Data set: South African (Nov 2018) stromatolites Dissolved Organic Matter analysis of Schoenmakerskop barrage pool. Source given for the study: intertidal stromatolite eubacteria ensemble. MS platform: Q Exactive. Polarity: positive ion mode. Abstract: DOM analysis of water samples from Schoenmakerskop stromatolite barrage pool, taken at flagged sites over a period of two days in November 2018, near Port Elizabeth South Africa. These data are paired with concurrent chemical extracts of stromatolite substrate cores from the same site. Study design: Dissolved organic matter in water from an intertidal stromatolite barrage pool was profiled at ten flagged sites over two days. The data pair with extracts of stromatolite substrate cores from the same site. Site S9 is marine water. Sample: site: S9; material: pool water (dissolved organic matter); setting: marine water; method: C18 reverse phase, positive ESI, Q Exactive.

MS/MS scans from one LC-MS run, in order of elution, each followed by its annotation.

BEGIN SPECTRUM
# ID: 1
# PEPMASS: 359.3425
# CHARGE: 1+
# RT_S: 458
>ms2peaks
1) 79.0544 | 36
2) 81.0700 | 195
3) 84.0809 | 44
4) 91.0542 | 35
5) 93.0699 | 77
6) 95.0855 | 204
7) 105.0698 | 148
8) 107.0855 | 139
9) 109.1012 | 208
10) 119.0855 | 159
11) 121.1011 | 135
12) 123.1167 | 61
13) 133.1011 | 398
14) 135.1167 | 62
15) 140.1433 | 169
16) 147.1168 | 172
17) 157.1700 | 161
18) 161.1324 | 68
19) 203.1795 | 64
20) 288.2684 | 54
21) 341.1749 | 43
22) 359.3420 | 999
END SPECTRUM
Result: Ion C24H43N2+, likely [M+H]+ of C24H42N2; structure open.
Assigned peaks: m/z 359.3420 C24H43N2+ precursor | m/z 288.2684 C20H34N+ (loss of C4H9N) | m/z 203.1795 C15H23+ | m/z 161.1324 C12H17+ | m/z 157.1700 C9H21N2+ | m/z 147.1168 C11H15+ | m/z 140.1433 C9H18N+ | m/z 135.1167 C10H15+ | m/z 133.1011 C10H13+ | m/z 123.1167 C9H15+ | m/z 121.1011 C9H13+ | m/z 119.0855 C9H11+ | m/z 109.1012 C8H13+ | m/z 107.0855 C8H11+ | m/z 105.0698 C8H9+ | m/z 95.0855 C7H11+ | m/z 93.0699 C7H9+ | m/z 91.0542 C7H7+ | m/z 84.0809 C5H10N+ | m/z 81.0700 C6H9+ | m/z 79.0544 C6H7+

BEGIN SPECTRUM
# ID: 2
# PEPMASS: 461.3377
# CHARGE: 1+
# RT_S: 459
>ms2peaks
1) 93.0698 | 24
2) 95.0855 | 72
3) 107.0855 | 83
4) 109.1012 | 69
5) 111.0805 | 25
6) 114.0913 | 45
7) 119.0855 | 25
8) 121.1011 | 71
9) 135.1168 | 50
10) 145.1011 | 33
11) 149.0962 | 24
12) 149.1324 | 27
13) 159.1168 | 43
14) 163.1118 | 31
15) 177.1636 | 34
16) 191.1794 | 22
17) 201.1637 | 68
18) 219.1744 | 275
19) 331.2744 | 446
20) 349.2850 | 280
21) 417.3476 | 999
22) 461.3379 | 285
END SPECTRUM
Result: Composition C27H45N2O4+; not identified further.
Assigned peaks: m/z 461.3379 C27H45N2O4+ precursor | m/z 417.3476 C26H45N2O2+ (loss of CO2) | m/z 349.2850 C21H37N2O2+ | m/z 331.2744 C21H35N2O+ | m/z 219.1744 C15H23O+ | m/z 201.1637 C15H21+ | m/z 159.1168 C12H15+ | m/z 135.1168 C10H15+ | m/z 121.1011 C9H13+ | m/z 114.0913 C6H12NO+ | m/z 109.1012 C8H13+ | m/z 107.0855 C8H11+ | m/z 95.0855 C7H11+

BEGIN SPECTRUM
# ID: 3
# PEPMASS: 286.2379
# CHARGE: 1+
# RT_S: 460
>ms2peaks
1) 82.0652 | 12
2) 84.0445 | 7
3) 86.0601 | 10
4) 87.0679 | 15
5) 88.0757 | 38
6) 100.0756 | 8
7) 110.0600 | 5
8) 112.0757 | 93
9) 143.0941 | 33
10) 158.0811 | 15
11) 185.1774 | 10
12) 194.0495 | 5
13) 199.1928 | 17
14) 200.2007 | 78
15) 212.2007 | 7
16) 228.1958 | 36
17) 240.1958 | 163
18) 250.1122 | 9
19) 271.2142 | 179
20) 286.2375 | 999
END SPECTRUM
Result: Best ion formula, uncertain: C16H32NO3+.
Assigned peaks: m/z 286.2375 C16H32NO3+ precursor | m/z 240.1958 C14H26NO2+ (loss of C2H6O) | m/z 228.1958 C13H26NO2+ (loss of C3H6O) | m/z 200.2007 C12H26NO+ (loss of C4H6O2) | m/z 158.0811 C7H12NO3+ | m/z 112.0757 C6H10NO+ | m/z 100.0756 C5H10NO+ | m/z 88.0757 C4H10NO+ | m/z 86.0601 C4H8NO+ | m/z 82.0652 C5H8N+

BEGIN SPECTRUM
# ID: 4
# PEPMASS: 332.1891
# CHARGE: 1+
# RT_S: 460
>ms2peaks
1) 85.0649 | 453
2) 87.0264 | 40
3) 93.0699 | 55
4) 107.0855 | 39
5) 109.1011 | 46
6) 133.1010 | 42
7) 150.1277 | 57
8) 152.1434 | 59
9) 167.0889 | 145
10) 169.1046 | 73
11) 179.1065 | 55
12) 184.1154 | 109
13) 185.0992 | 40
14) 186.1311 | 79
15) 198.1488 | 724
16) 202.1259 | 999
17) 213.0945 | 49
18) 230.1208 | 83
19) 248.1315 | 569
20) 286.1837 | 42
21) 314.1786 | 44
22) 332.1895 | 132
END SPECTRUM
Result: Ion C16H30NO4S+, likely [M+H]+ of C16H29NO4S; structure open.
Assigned peaks: m/z 332.1895 C16H30NO4S+ precursor | m/z 314.1786 C16H28NO3S+ (loss of H2O) | m/z 286.1837 C15H28NO2S+ (loss of CH2O2) | m/z 248.1315 C11H22NO3S+ (loss of C5H8O) | m/z 230.1208 C11H20NO2S+ | m/z 213.0945 C11H17O2S+ | m/z 202.1259 C10H20NOS+ | m/z 198.1488 C11H20NO2+ | m/z 186.1311 C10H20NS+ | m/z 185.0992 C10H17OS+ | m/z 184.1154 C10H18NS+ | m/z 179.1065 C11H15O2+ | m/z 169.1046 C10H17S+ | m/z 167.0889 C10H15S+ | m/z 152.1434 C10H18N+ | m/z 150.1277 C10H16N+ | m/z 133.1010 C10H13+ | m/z 109.1011 C8H13+ | m/z 93.0699 C7H9+ | m/z 87.0264 C4H7S+ | m/z 85.0649 C5H9O+

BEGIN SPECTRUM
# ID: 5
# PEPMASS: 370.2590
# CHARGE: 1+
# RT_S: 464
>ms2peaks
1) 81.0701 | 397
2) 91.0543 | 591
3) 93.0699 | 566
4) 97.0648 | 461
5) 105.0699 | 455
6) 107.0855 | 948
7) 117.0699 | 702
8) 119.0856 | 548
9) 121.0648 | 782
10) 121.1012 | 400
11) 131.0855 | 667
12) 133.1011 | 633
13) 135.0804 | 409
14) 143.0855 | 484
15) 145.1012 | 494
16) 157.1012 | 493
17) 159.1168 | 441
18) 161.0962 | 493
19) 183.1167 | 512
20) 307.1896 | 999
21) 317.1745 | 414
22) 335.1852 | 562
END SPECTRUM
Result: Ion C20H36NO5+, likely [M+NH4]+ of C20H32O5; structure open.
Assigned peaks: m/z 307.1896 C18H27O4+ (loss of C2H9NO) | m/z 183.1167 C14H15+ | m/z 161.0962 C11H13O+ | m/z 159.1168 C12H15+ | m/z 157.1012 C12H13+ | m/z 145.1012 C11H13+ | m/z 143.0855 C11H11+ | m/z 135.0804 C9H11O+ | m/z 133.1011 C10H13+ | m/z 131.0855 C10H11+ | m/z 121.1012 C9H13+ | m/z 121.0648 C8H9O+ | m/z 119.0856 C9H11+ | m/z 117.0699 C9H9+ | m/z 107.0855 C8H11+ | m/z 105.0699 C8H9+ | m/z 97.0648 C6H9O+ | m/z 93.0699 C7H9+ | m/z 91.0543 C7H7+ | m/z 81.0701 C6H9+

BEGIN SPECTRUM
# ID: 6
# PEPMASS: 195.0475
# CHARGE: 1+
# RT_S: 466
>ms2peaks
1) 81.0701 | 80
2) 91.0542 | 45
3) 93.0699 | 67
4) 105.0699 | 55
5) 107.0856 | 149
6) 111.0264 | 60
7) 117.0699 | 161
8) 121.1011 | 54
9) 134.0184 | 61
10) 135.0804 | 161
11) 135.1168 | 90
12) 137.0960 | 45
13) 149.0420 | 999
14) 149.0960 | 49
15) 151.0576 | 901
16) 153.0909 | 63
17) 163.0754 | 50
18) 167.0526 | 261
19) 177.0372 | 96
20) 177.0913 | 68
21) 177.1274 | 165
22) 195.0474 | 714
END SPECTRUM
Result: Composition C10H11O2S+; not identified further.
Assigned peaks: m/z 195.0474 C10H11O2S+ precursor | m/z 177.0372 C10H9OS+ (loss of H2O) | m/z 167.0526 C9H11OS+ (loss of CO) | m/z 163.0754 C10H11O2+ (loss of S) | m/z 151.0576 C9H11S+ (loss of CO2) | m/z 149.0420 C9H9S+ (loss of CH2O2) | m/z 135.0804 C9H11O+ (loss of COS) | m/z 117.0699 C9H9+ (loss of CH2O2S) | m/z 111.0264 C6H7S+ (loss of C4H4O2) | m/z 107.0856 C8H11+ (loss of C2O2S) | m/z 105.0699 C8H9+ (loss of C2H2O2S) | m/z 93.0699 C7H9+ | m/z 91.0542 C7H7+ | m/z 81.0701 C6H9+

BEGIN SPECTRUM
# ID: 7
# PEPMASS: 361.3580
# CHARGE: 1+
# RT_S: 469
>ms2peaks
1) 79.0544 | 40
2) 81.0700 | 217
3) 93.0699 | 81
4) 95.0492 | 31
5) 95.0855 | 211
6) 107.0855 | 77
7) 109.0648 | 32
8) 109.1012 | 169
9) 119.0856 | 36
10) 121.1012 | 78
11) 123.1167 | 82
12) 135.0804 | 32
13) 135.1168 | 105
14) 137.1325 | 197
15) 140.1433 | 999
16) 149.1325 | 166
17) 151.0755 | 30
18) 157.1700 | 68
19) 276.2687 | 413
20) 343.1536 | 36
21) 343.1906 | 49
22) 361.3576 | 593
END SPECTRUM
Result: Ion C24H45N2+, likely [M+H]+ of C24H44N2; structure open.
Assigned peaks: m/z 361.3576 C24H45N2+ precursor | m/z 276.2687 C19H34N+ (loss of C5H11N) | m/z 157.1700 C9H21N2+ | m/z 149.1325 C11H17+ | m/z 140.1433 C9H18N+ | m/z 137.1325 C10H17+ | m/z 135.1168 C10H15+ | m/z 123.1167 C9H15+ | m/z 121.1012 C9H13+ | m/z 109.1012 C8H13+ | m/z 107.0855 C8H11+ | m/z 95.0855 C7H11+ | m/z 93.0699 C7H9+ | m/z 81.0700 C6H9+

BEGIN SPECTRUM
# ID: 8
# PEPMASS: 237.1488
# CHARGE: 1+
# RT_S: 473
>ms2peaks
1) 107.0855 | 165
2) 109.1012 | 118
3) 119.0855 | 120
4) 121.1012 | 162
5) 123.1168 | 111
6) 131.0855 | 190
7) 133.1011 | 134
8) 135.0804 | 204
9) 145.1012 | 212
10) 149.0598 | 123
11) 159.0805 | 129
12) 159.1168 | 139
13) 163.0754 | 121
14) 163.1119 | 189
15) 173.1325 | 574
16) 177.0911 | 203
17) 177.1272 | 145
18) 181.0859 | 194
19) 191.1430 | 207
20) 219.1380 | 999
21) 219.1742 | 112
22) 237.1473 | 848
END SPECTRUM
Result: Level 3: related to the [M+H-H2O]+ ion of Walleminone, C=C1CC(O)C(O)C(C)C(=O)CC2C1CC2(C)C, with +O -CH2 (+1.9793 Da). Ion formula C14H21O3+. Treat the relationship as a lead only.
Assigned peaks: m/z 237.1473 C14H21O3+ precursor | m/z 219.1380 C14H19O2+ (loss of H2O) | m/z 191.1430 C13H19O+ (loss of CH2O2) | m/z 181.0859 C10H13O3+ (loss of C4H8) | m/z 177.1272 C12H17O+ (loss of C2H4O2) | m/z 177.0911 C11H13O2+ (loss of C3H8O) | m/z 173.1325 C13H17+ (loss of CH2O2 + H2O) | m/z 163.1119 C11H15O+ (loss of C3H6O2) | m/z 163.0754 C10H11O2+ (loss of C4H10O) | m/z 159.1168 C12H15+ (loss of C2H6O3) | m/z 159.0805 C11H11O+ (loss of C3H10O2) | m/z 149.0598 C9H9O2+ (loss of C5H12O) | m/z 145.1012 C11H13+ (loss of C3H8O3) | m/z 135.0804 C9H11O+ | m/z 133.1011 C10H13+ | m/z 131.0855 C10H11+ | m/z 123.1168 C9H15+ | m/z 121.1012 C9H13+ | m/z 119.0855 C9H11+ | m/z 109.1012 C8H13+ | m/z 107.0855 C8H11+

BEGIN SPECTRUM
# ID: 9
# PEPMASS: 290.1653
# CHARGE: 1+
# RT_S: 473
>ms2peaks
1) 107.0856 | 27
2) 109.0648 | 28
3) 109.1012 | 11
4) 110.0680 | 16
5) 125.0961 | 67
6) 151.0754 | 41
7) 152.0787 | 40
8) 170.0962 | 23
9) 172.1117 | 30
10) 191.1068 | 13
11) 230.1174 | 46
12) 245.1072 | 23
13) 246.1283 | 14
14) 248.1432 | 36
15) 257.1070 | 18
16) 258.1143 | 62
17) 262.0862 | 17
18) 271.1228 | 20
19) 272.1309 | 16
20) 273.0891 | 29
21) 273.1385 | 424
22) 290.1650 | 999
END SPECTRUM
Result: Ion C19H20N3+, likely [M+H]+ of C19H19N3; structure open.
Assigned peaks: m/z 290.1650 C19H20N3+ precursor | m/z 273.1385 C19H17N2+ (loss of NH3) | m/z 258.1143 C18H14N2+• | m/z 248.1432 C18H18N+ (loss of CH2N2) | m/z 245.1072 C17H13N2+ (loss of C2H7N) | m/z 172.1117 C12H14N+ | m/z 170.0962 C12H12N+ | m/z 107.0856 C8H11+

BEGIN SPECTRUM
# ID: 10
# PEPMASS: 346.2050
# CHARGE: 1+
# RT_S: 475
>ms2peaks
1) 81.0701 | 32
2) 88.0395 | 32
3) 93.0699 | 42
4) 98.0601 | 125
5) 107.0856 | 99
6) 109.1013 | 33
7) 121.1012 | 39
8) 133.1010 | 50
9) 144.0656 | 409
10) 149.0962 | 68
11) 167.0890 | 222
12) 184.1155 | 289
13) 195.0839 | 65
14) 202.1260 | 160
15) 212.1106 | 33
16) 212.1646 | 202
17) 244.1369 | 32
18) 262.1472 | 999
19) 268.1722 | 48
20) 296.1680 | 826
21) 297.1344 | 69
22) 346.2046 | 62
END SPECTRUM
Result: Ion C17H32NO4S+, likely [M+H]+ of C17H31NO4S; structure open.
Assigned peaks: m/z 346.2046 C17H32NO4S+ precursor | m/z 296.1680 C16H26NO2S+ (loss of CH6O2) | m/z 268.1722 C15H26NOS+ (loss of C2H6O3) | m/z 262.1472 C12H24NO3S+ (loss of C5H8O) | m/z 212.1646 C12H22NO2+ | m/z 202.1260 C10H20NOS+ | m/z 184.1155 C10H18NS+ | m/z 167.0890 C10H15S+ | m/z 149.0962 C10H13O+ | m/z 144.0656 C6H10NO3+ | m/z 133.1010 C10H13+ | m/z 107.0856 C8H11+ | m/z 98.0601 C5H8NO+ | m/z 93.0699 C7H9+

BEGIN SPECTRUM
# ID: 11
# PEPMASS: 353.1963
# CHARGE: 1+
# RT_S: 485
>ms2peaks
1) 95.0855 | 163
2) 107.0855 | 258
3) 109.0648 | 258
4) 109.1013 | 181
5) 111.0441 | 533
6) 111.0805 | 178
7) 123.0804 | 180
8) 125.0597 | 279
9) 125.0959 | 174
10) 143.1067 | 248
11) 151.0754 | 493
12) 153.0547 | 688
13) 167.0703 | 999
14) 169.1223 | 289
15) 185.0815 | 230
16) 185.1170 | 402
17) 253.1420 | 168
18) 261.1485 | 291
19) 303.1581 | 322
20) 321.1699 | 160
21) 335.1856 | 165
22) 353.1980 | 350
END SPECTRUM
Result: Composition C19H29O6+; not identified further.
Assigned peaks: m/z 353.1980 C19H29O6+ precursor | m/z 335.1856 C19H27O5+ (loss of H2O) | m/z 321.1699 C18H25O5+ (loss of CH4O) | m/z 303.1581 C18H23O4+ (loss of CH6O2) | m/z 261.1485 C16H21O3+ (loss of C3H8O3) | m/z 185.1170 C10H17O3+ | m/z 185.0815 C9H13O4+ | m/z 169.1223 C10H17O2+ | m/z 167.0703 C9H11O3+ | m/z 153.0547 C8H9O3+ | m/z 151.0754 C9H11O2+ | m/z 143.1067 C8H15O2+ | m/z 125.0959 C8H13O+ | m/z 125.0597 C7H9O2+ | m/z 123.0804 C8H11O+ | m/z 111.0805 C7H11O+ | m/z 111.0441 C6H7O2+ | m/z 109.1013 C8H13+ | m/z 109.0648 C7H9O+ | m/z 107.0855 C8H11+ | m/z 95.0855 C7H11+

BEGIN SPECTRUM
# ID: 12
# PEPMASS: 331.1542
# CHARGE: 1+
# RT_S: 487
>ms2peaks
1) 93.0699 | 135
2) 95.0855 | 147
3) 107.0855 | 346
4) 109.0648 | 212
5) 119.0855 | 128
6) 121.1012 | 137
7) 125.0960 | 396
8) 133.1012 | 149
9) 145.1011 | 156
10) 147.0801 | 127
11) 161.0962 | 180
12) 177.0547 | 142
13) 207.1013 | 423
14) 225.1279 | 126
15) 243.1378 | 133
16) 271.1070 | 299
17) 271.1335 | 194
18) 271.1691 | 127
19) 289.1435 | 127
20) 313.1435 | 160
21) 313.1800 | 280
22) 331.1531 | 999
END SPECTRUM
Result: Composition C19H23O5+; not identified further.
Assigned peaks: m/z 331.1531 C19H23O5+ precursor | m/z 313.1435 C19H21O4+ (loss of H2O) | m/z 289.1435 C17H21O4+ (loss of C2H2O) | m/z 271.1335 C17H19O3+ (loss of C2H4O2) | m/z 243.1378 C16H19O2+ (loss of C3H4O3) | m/z 225.1279 C16H17O+ | m/z 207.1013 C12H15O3+ | m/z 177.0547 C10H9O3+ | m/z 161.0962 C11H13O+ | m/z 147.0801 C10H11O+ | m/z 145.1011 C11H13+ | m/z 133.1012 C10H13+ | m/z 125.0960 C8H13O+ | m/z 121.1012 C9H13+ | m/z 119.0855 C9H11+ | m/z 109.0648 C7H9O+ | m/z 107.0855 C8H11+ | m/z 95.0855 C7H11+ | m/z 93.0699 C7H9+
